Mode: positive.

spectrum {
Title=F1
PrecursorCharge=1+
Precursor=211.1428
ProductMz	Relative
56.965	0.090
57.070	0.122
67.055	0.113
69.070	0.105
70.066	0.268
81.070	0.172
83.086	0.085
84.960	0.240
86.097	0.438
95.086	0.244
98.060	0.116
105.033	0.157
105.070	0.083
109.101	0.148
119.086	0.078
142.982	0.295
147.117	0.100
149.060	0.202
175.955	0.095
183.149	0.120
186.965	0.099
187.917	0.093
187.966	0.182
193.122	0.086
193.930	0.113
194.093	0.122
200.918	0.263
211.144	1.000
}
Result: Peaks explained: 86.097 C5H12N+, 70.066 C4H8N+. Ion formula C11H19N2O2+; adduct and structure open. tR 2.2 min.

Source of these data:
MS platform: Q Exactive
Run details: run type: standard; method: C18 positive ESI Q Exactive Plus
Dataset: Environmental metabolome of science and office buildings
Tags: built environment
